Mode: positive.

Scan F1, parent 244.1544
> 40 % | 121.101 [C9H13+]; 139.112 [C9H15O+]; 163.112 [C11H15O+ (CH7NO3 lost)]; 227.128 [C12H19O4+ (NH3 lost)]; 244.154 [precursor]
10–40 % | 67.055 [C5H7+]; 69.070 [C5H9+]; 79.055 [C6H7+]; 81.070 [C6H9+]; 93.070 [C7H9+]; 95.086 [C7H11+]; 107.050 [C7H7O+]; 107.086 [C8H11+]; 111.117 [C8H15+]; 119.086 [C9H11+]; 135.117 [C10H15+]; 145.101 [C11H13+ (CH9NO4 lost)]; 149.096 [C10H13O+ (C2H9NO3 lost)]; 170.055; 173.096 [C12H13O+ (H9NO3 lost)]; 181.122 [C11H17O2+ (CH5NO2 lost)]; 185.117 [C10H17O3+ (C2H5NO lost)]; 191.107 [C12H15O2+ (2 H2O + NH3 lost)]
≤ 10 % | 97.065 [C6H9O+]; 111.045 [C6H7O2+]; 131.086 [C10H11+]; 139.075 [C8H11O2+]; 209.117 [C12H17O3+ (H2O + NH3 lost)]
What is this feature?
Ion formula C12H22NO4+; adduct and structure open. CE 30.

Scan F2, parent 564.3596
> 40 % | 89.060 [C4H9O2+]; 133.086 [C6H13O3+]; 547.332
10–40 % | 87.045 [C4H7O2+]; 177.112 [C8H17O4+]; 564.359 [precursor]
≤ 10 % | 69.887; 73.066; 107.071; 118.047; 131.070; 158.053; 167.878; 187.107; 221.139; 283.175; 309.191; 327.201; 463.218; 472.789; 530.515
Annotation?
[M+NH4]+ of C24H50O13: dodecaethylene glycol, OCCOCCOCCOCCOCCOCCOCCOCCOCCOCCOCCOCCO. Class: Organooxygen compounds. CE 30.
Ranked candidates for C24H50O13 [M+NH4]+: dodecaethylene glycol, OCCOCCOCCOCCOCCOCCOCCOCCOCCOCCOCCOCCO 0.96; none of these 0.04

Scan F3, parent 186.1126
> 40 % | 123.081 [C8H11O+ (CH5NO2 lost)]; 151.075 [C9H11O2+ (H2O + NH3 lost)]
10–40 % | 81.071 [C6H9+]; 95.086 [C7H11+ (C2H5NO3 lost)]; 105.070 [C8H9+ (CH7NO3 lost)]; 168.102 [C9H14NO2+ (H2O lost)]
≤ 10 % | 55.055; 67.055 [C5H7+]; 71.050; 79.055 [C6H7+]; 83.086; 85.066; 91.055; 93.070; 94.074; 97.102; 107.086; 109.065; 109.102; 123.117; 133.065 [C9H9O+ (2 H2O + NH3 lost)]; 133.101; 140.107; 141.091; 151.112; 169.086; 186.113 [precursor]
Which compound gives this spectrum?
Ion formula C9H16NO3+; adduct and structure open. CE 30.

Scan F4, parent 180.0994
> 40 % | 120.081 [C8H10N+ (H5NaO2 lost)]; 180.100 [precursor]
10–40 % | 107.050 [C7H7O+ (CH8NNaO lost)]; 163.076
≤ 10 % | 67.055 [C5H7+]; 69.071 [C5H9+]; 79.055 [C6H7+]; 81.034 [C5H5O+ (C3H10NNaO lost)]; 82.037; 88.040 [C3H6NO2+ (C5H9Na lost)]; 91.055 [C7H7+ (CH8NNaO2 lost)]; 92.058; 93.070 [C7H9+ (CH6NNaO2 lost)]; 96.081 [C6H10N+ (C2H5NaO2 lost)]; 107.086 [C8H11+ (H4NNaO2 lost)]; 117.070; 119.086; 121.065 [C8H9O+ (H6NNaO lost)]; 121.101; 134.105; 135.081; 135.117; 145.065; 145.101; 152.143; 162.092; 162.099; 163.112
Best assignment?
Ion formula C8H15NNaO2+; adduct and structure open. This ion alone may not settle the call. CE 30.

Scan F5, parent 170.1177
> 40 % | 55.055 [C4H7+]; 79.055 [C6H7+ (C3H9NO2 lost)]; 83.086 [C6H11+ (C3H5NO2 lost)]; 97.102 [C7H13+ (C2H3NO2 lost)]; 107.086 [C8H11+ (CH5NO2 lost)]; 125.096 [C8H13O+ (CH3NO lost)]; 170.117 [precursor]
10–40 % | 57.071; 67.055 [C5H7+]; 81.070 [C6H9+ (C3H7NO2 lost)]; 86.061 [C4H8NO+ (C5H8O lost)]; 93.070 [C7H9+ (C2H7NO2 lost)]; 100.112 [C6H14N+ (C3H2O2 lost)]; 124.112 [C8H14N+ (CH2O2 lost)]; 135.080 [C9H11O+ (H2O + NH3 lost)]; 142.123; 153.091
≤ 10 % | 55.019 [C3H3O+]; 58.066 [C3H8N+]; 69.034 [C4H5O+]; 69.071 [C5H9+]; 82.066 [C5H8N+ (C4H8O2 lost)]; 91.055 [C7H7+ (C2H9NO2 lost)]; 100.076; 109.101; 111.081 [C7H11O+ (C2H5NO lost)]; 117.070; 152.107
Identity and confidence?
Level 3: related to the [M+H-H2O]+ ion of Azelaic acid, O=C(O)CCCCCCCC(=O)O, with +HN -O (-0.9840 Da). Ion formula C9H16NO2+. The formula is firmer than the structure. CE 30.

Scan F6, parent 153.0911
> 40 % | 79.055 [C6H7+ (C3H6O2 lost)]; 107.086 [C8H11+ (CH2O2 lost)]; 125.096 [C8H13O+ (CO lost)]; 153.091 [precursor]
10–40 % | 55.055 [C4H7+ (C5H6O2 lost)]; 67.055 [C5H7+ (C4H6O2 lost)]; 81.071 [C6H9+ (C3H4O2 lost)]; 93.070 [C7H9+ (C2H4O2 lost)]; 97.102 [C7H13+ (C2O2 lost)]; 111.081 [C7H11O+ (C2H2O lost)]; 135.081 [C9H11O+ (H2O lost)]
≤ 10 % | 55.019 [C3H3O+ (C6H10O lost)]; 57.034; 69.071 [C5H9+ (C4H4O2 lost)]; 71.050; 80.058; 82.066; 82.074; 83.050; 83.069; 83.086 [C6H11+ (C3H2O2 lost)]; 91.055 [C7H7+ (C2H6O2 lost)]; 95.086 [C7H11+ (C2H2O2 lost)]; 97.065; 108.089; 109.065 [C7H9O+ (C2H4O lost)]; 117.070 [C9H9+ (2 H2O lost)]; 135.117
Annotation?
Ion formula C9H13O2+; adduct and structure open. CE 30.

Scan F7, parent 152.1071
> 40 % | 79.055 [C6H7+ (C3H7NO lost)]; 124.112 [C8H14N+ (CO lost)]
10–40 % | 55.055 [C4H7+ (C5H7NO lost)]; 58.066 [C3H8N+ (C6H6O lost)]; 67.055 [C5H7+ (C4H7NO lost)]; 81.071 [C6H9+ (C3H5NO lost)]; 82.066 [C5H8N+ (C4H6O lost)]; 83.086 [C6H11+ (C3H3NO lost)]; 91.055 [C7H7+ (C2H7NO lost)]; 93.070 [C7H9+ (C2H5NO lost)]; 107.086 [C8H11+ (CH3NO lost)]
≤ 10 % | 56.050 [C3H6N+ (C6H8O lost)]; 68.050; 69.071; 70.066; 83.074; 95.073; 95.086; 96.081 [C6H10N+ (C3H4O lost)]; 97.102; 105.070 [C8H9+ (CH5NO lost)]; 106.074; 109.065; 109.089; 122.097; 124.084; 135.081 [C9H11O+ (NH3 lost)]; 152.107 [precursor]
What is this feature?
Ion formula C9H14NO+; adduct and structure open. CE 30.

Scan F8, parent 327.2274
> 40 % | 140.107 [C8H14NO+]; 154.123 [C9H16NO+]; 157.134 [C8H17N2O+]; 171.149 [C9H19N2O+]
10–40 % | 95.086 [C7H11+]; 291.206; 309.217; 327.228 [precursor]
≤ 10 % | 55.055; 56.050 [C3H6N+]; 67.055; 69.071; 81.070; 83.086 [C6H11+]; 93.070; 97.102 [C7H13+]; 109.102 [C8H13+]; 125.096; 137.096; 139.075; 139.123; 153.139; 156.102 [C8H14NO2+]; 168.139; 170.118 [C9H16NO2+]; 292.190; 309.253; 310.201
Which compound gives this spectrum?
Ion formula C17H31N2O4+; adduct and structure open. CE 30.

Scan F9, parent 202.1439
> 40 % | 97.102 [C7H13+]; 125.096 [C8H13O+ (C2H7NO2 lost)]; 170.118 [C9H16NO2+ (CH4O lost)]
10–40 % | 55.055 [C4H7+]; 71.050 [C4H7O+]; 79.055 [C6H7+]; 81.070 [C6H9+]; 83.086 [C6H11+]; 93.070 [C7H9+]; 107.086 [C8H11+ (C2H9NO3 lost)]; 121.101 [C9H13+ (CH7NO3 lost)]; 135.080 [C9H11O+ (CH9NO2 lost)]; 139.112 [C9H15O+ (CH5NO2 lost)]; 142.123 [C8H16NO+ (C2H4O2 lost)]; 149.096 [C10H13O+ (2 H2O + NH3 lost)]; 153.091 [C9H13O2+ (CH7NO lost)]; 184.133 [C10H18NO2+ (H2O lost)]
≤ 10 % | 67.055 [C5H7+]; 69.034; 69.070 [C5H9+]; 83.050; 95.086 [C7H11+]; 124.112 [C8H14N+ (C2H6O3 lost)]; 131.086 [C10H11+ (H9NO3 lost)]; 138.128 [C9H16N+ (CH2O2 + H2O lost)]; 152.107 [C9H14NO+ (CH6O2 lost)]; 167.107 [C10H15O2+ (H2O + NH3 lost)]; 185.117 [C10H17O3+ (NH3 lost)]
Annotation?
Likely formula C10H19NO3 ([M+H]+, ion C10H20NO3+). Class: Fatty Acyls. CE 30.
Ranked candidates for C10H19NO3 [M+H]+: methyl 9-amino-9-oxononanoate, COC(=O)CCCCCCCC(N)=O 0.42; 10-amino-10-oxodecanoic acid, NC(=O)CCCCCCCCC(=O)O 0.03; 8-amino-3,6-dimethyl-8-oxooctanoic acid, CC(CCC(C)CC(=O)O)CC(N)=O 0.03; none of these 0.52

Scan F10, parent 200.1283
> 40 % | 95.086 [C7H11+]; 119.086 [C9H11+ (CH7NO3 lost)]; 137.096 [C9H13O+ (CH5NO2 lost)]; 165.091 [C10H13O2+ (H2O + NH3 lost)]
10–40 % | 67.055 [C5H7+]; 71.050 [C4H7O+]; 79.055 [C6H7+]; 81.070 [C6H9+]; 85.029 [C4H5O2+]; 91.055 [C7H7+]; 93.070 [C7H9+]; 105.070 [C8H9+ (C2H9NO3 lost)]; 109.102 [C8H13+ (C2H5NO3 lost)]; 121.065 [C8H9O+ (C2H9NO2 lost)]; 123.081 [C8H11O+ (C2H7NO2 lost)]; 147.080 [C10H11O+ (2 H2O + NH3 lost)]; 182.118 [C10H16NO2+ (H2O lost)]; 183.101 [C10H15O3+ (NH3 lost)]
≤ 10 % | 55.055 [C4H7+]; 69.070 [C5H9+]; 81.034 [C5H5O+]; 83.086 [C6H11+]; 85.065 [C5H9O+]; 107.050 [C7H7O+ (C3H11NO2 lost)]; 140.107; 147.117; 151.075 [C9H11O2+ (CH7NO lost)]; 200.128 [precursor]
Best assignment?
Ion formula C10H18NO3+; adduct and structure open. CE 30.

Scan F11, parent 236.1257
> 40 % | 236.126 [precursor]
≤ 10 % | 57.034 [C3H5O+]; 59.031; 79.055 [C6H7+]; 81.071 [C6H9+]; 91.055 [C7H7+]; 95.050 [C6H7O+]; 107.050 [C7H7O+]; 109.065 [C7H9O+]; 135.081 [C9H11O+]; 145.101 [C11H13+ (H6NNaO3 lost)]; 159.117; 163.112 [C11H15O+ (H4NNaO2 lost)]; 168.009; 170.119 [C9H16NO2+ (C2H3NaO lost)]; 173.133; 177.128; 191.143; 201.128; 219.101 [C11H16NaO3+ (NH3 lost)]; 219.139
Identity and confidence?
Ion formula C11H19NNaO3+; adduct and structure open. This ion alone may not settle the call. CE 30.

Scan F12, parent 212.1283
> 40 % | 81.071 [C6H9+]; 93.070 [C7H9+]; 121.101 [C9H13+ (C2H5NO3 lost)]; 149.096 [C10H13O+ (CH5NO2 lost)]
10–40 % | 67.055 [C5H7+]; 69.071 [C5H9+]; 79.055 [C6H7+]; 83.086 [C6H11+]; 95.086 [C7H11+]; 97.065 [C6H9O+]; 107.086 [C8H11+]; 131.086 [C10H11+ (CH7NO3 lost)]; 149.133; 166.159; 167.107 [C10H15O2+ (CH3NO lost)]; 195.138; 212.128 [precursor]
≤ 10 % | 55.055 [C4H7+]; 91.055 [C7H7+]; 105.070 [C8H9+]; 107.050 [C7H7O+]; 133.101 [C10H13+ (CH5NO3 lost)]; 135.117 [C10H15+ (CH3NO3 lost)]; 139.112 [C9H15O+ (C2H3NO2 lost)]; 159.117; 177.091 [C11H13O2+ (H2O + NH3 lost)]; 177.127; 195.101 [C11H15O3+ (NH3 lost)]
Which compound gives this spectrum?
Ion formula C11H18NO3+; adduct and structure open. CE 30.

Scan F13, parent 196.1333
> 40 % | 81.034 [C5H5O+]; 109.101 [C8H13+ (C3H5NO2 lost)]; 133.101 [C10H13+ (CH5NO2 lost)]; 151.112 [C10H15O+ (CH3NO lost)]
10–40 % | 67.055 [C5H7+]; 69.071 [C5H9+]; 81.070 [C6H9+]; 91.055 [C7H7+]; 93.070 [C7H9+]; 95.050 [C6H7O+]; 100.076 [C5H10NO+ (C6H8O lost)]; 105.070 [C8H9+ (C3H9NO2 lost)]; 107.086 [C8H11+ (C3H7NO2 lost)]; 119.086 [C9H11+ (C2H7NO2 lost)]; 123.117 [C9H15+ (C2H3NO2 lost)]; 161.096 [C11H13O+ (H2O + NH3 lost)]; 168.138 [C10H18NO+ (CO lost)]; 179.107 [C11H15O2+ (NH3 lost)]; 196.133 [precursor]
≤ 10 % | 55.055 [C4H7+]; 79.055 [C6H7+]; 83.050 [C5H7O+]; 83.086 [C6H11+]; 95.086 [C7H11+]; 97.065 [C6H9O+ (C5H9NO lost)]; 121.065 [C8H9O+ (C3H9NO lost)]; 132.089; 137.096 [C9H13O+ (C2H5NO lost)]
Which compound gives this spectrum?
Ion formula C11H18NO2+; adduct and structure open. CE 30.

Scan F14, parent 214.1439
> 40 % | 133.101 [C10H13+ (CH7NO3 lost)]; 151.112 [C10H15O+ (CH5NO2 lost)]
10–40 % | 67.055 [C5H7+]; 81.070 [C6H9+]; 91.055 [C7H7+]; 93.070 [C7H9+]; 95.050 [C6H7O+]; 105.070 [C8H9+]; 107.086 [C8H11+]; 109.102 [C8H13+]; 119.086 [C9H11+ (C2H9NO3 lost)]; 137.096 [C9H13O+ (C2H7NO2 lost)]; 161.096 [C11H13O+ (2 H2O + NH3 lost)]; 168.138 [C10H18NO+ (CH2O2 lost)]; 179.107 [C11H15O2+ (H2O + NH3 lost)]; 196.133 [C11H18NO2+ (H2O lost)]; 197.117 [C11H17O3+ (NH3 lost)]; 214.144 [precursor]
≤ 10 % | 69.071 [C5H9+]; 79.055 [C6H7+]; 85.029 [C4H5O2+]; 95.086 [C7H11+]; 117.070 [C9H9+ (C2H11NO3 lost)]; 123.117 [C9H15+ (C2H5NO3 lost)]; 143.086 [C11H11+ (H9NO3 lost)]; 154.122 [C9H16NO+ (C2H4O2 lost)]; 155.107 [C9H15O2+ (C2H5NO lost)]; 165.091 [C10H13O2+ (CH7NO lost)]
Which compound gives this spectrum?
Ion formula C11H20NO3+; adduct and structure open. CE 30.

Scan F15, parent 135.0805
> 40 % | 107.086 [C8H11+ (CO lost)]
10–40 % | 91.055 [C7H7+ (C2H4O lost)]; 105.070 [C8H9+ (CH2O lost)]
≤ 10 % | 55.019; 65.039; 67.055; 79.055 [C6H7+ (C3H4O lost)]; 93.070; 109.065 [C7H9O+ (C2H2 lost)]; 119.061; 135.080 [precursor]
Which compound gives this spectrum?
Ion formula C9H11O+; adduct and structure open. Class: Benzene and substituted derivatives. CE 30.

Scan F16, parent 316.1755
> 40 % | 69.034 [C4H5O+]; 129.055 [C6H9O3+]; 135.081 [C9H11O+]; 165.076 [C6H13O5+]
10–40 % | 59.061; 81.034 [C5H5O+]; 83.050 [C5H7O+]; 85.029 [C4H5O2+]; 107.086 [C8H11+]; 111.044 [C6H7O2+]; 119.086 [C9H11+]; 147.065 [C6H11O4+]; 299.148
≤ 10 % | 58.891; 65.969; 76.061; 87.045 [C4H7O2+]; 93.870; 103.029; 103.039 [C4H7O3+]; 134.068; 222.853
Best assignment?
Likely formula C15H22O6 ([M+NH4]+, ion C15H26NO6+). CE 30.

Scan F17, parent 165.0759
> 40 % | 69.034 [C4H5O+ (C2H8O4 lost)]
10–40 % | 57.034 [C3H5O+]; 81.034 [C5H5O+ (CH8O4 lost)]; 83.050 [C5H7O+ (CH6O4 lost)]; 85.029 [C4H5O2+ (C2H8O3 lost)]; 103.039 [C4H7O3+ (C2H6O2 lost)]; 111.044 [C6H7O2+ (3 H2O lost)]; 119.086; 121.065; 129.055 [C6H9O3+ (2 H2O lost)]
≤ 10 % | 55.019 [C3H3O+]; 55.055 [C4H7+]; 61.029 [C2H5O2+]; 67.055; 71.050 [C4H7O+ (C2H6O4 lost)]; 73.029 [C3H5O2+ (C3H8O3 lost)]; 79.055; 81.071; 87.045 [C4H7O2+ (C2H6O3 lost)]; 91.055; 93.070; 95.086; 99.044 [C5H7O2+ (CH6O3 lost)]; 105.070; 123.081; 137.096; 147.065 [C6H11O4+ (H2O lost)]; 147.080
Best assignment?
Ion formula C6H13O5+; adduct and structure open. Class: Organooxygen compounds. CE 30.

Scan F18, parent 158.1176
> 40 % | 95.086 [C7H11+ (CH5NO2 lost)]
≤ 10 % | 55.055; 57.034; 67.055 [C5H7+ (C3H9NO2 lost)]; 69.071; 79.055; 81.071 [C6H9+ (C2H7NO2 lost)]; 93.070; 97.065; 123.081; 141.091 [C8H13O2+ (NH3 lost)]; 141.110; 158.117 [precursor]
What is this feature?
Ion formula C8H16NO2+; adduct and structure open. CE 30.

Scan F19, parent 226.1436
> 40 % | 135.117 [C10H15+ (C2H5NO3 lost)]; 163.112 [C11H15O+ (CH5NO2 lost)]
10–40 % | 81.070 [C6H9+]; 93.070 [C7H9+]; 95.086 [C7H11+]; 107.086 [C8H11+]; 121.101 [C9H13+]; 145.101 [C11H13+ (CH7NO3 lost)]; 181.122 [C11H17O2+ (CH3NO lost)]; 209.117 [C12H17O3+ (NH3 lost)]; 226.143 [precursor]
≤ 10 % | 55.055 [C4H7+]; 67.055 [C5H7+]; 69.071 [C5H9+]; 79.055 [C6H7+]; 83.050; 83.086 [C6H11+]; 95.050 [C6H7O+]; 99.044 [C5H7O2+]; 107.050 [C7H7O+]; 111.044 [C6H7O2+]; 117.070 [C9H9+]; 119.086 [C9H11+]; 121.065 [C8H9O+]; 125.060 [C7H9O2+]; 153.127 [C10H17O+ (C2H3NO2 lost)]; 173.096 [C12H13O+ (2 H2O + NH3 lost)]; 191.107 [C12H15O2+ (H2O + NH3 lost)]
Identity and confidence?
Ion formula C12H20NO3+; adduct and structure open. Possibly formed in the source. CE 30.

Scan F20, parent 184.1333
> 40 % | 69.071 [C5H9+]; 93.070 [C7H9+ (C3H9NO2 lost)]; 97.102 [C7H13+ (C3H5NO2 lost)]; 121.101 [C9H13+ (CH5NO2 lost)]; 138.128 [C9H16N+ (CH2O2 lost)]; 139.112 [C9H15O+ (CH3NO lost)]; 184.133 [precursor]
10–40 % | 55.055 [C4H7+]; 67.055 [C5H7+]; 79.055 [C6H7+]; 81.070 [C6H9+]; 83.050 [C5H7O+]; 86.061 [C4H8NO+ (C6H10O lost)]; 95.086 [C7H11+ (C3H7NO2 lost)]; 97.065 [C6H9O+ (C4H9NO lost)]; 100.076 [C5H10NO+ (C5H8O lost)]; 107.086 [C8H11+ (C2H7NO2 lost)]; 111.117 [C8H15+ (C2H3NO2 lost)]; 131.086 [C10H11+ (2 H2O + NH3 lost)]; 149.096 [C10H13O+ (H2O + NH3 lost)]; 156.138 [C9H18NO+ (CO lost)]
≤ 10 % | 55.019 [C3H3O+]; 57.034 [C3H5O+]; 57.071 [C4H9+]; 71.050 [C4H7O+]; 114.128 [C7H16N+ (C3H2O2 lost)]; 139.075 [C8H11O2+ (C2H7N lost)]; 167.107 [C10H15O2+ (NH3 lost)]
What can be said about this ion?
Ion formula C10H18NO2+; adduct and structure open. Possibly formed in the source. CE 30.

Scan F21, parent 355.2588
> 40 % | 154.123 [C9H16NO+]; 168.138 [C10H18NO+]; 171.149 [C9H19N2O+]; 355.259 [precursor]
10–40 % | 140.107 [C8H14NO+]; 157.134 [C8H17N2O+]; 170.118 [C9H16NO2+]; 182.154 [C11H20NO+]; 185.165 [C10H21N2O+]; 319.238; 320.222; 337.249; 338.232
≤ 10 % | 56.050 [C3H6N+]; 67.055 [C5H7+]; 69.071 [C5H9+]; 81.071 [C6H9+]; 93.070 [C7H9+]; 95.086 [C7H11+]; 97.102 [C7H13+]; 107.086 [C8H11+]; 109.102 [C8H13+]; 121.101 [C9H13+]; 125.096 [C8H13O+]; 137.096 [C9H13O+]; 184.133 [C10H18NO2+]; 199.180 [C11H23N2O+]; 303.195
Identity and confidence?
Ion formula C19H35N2O4+; adduct and structure open. CE 30.

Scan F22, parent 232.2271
> 40 % | 232.227 [precursor]
10–40 % | 102.092; 214.217 [C13H28NO+ (H2O lost)]
≤ 10 % | 57.071 [C4H9+]; 58.056; 58.066; 67.055; 70.066; 71.086 [C5H11+]; 84.081; 88.076; 106.087; 116.071; 116.107; 120.102; 170.190; 172.169; 173.118; 174.185 [C10H24NO+ (C3H6O lost)]
What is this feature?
Ion formula C13H30NO2+; adduct and structure open. CE 30.
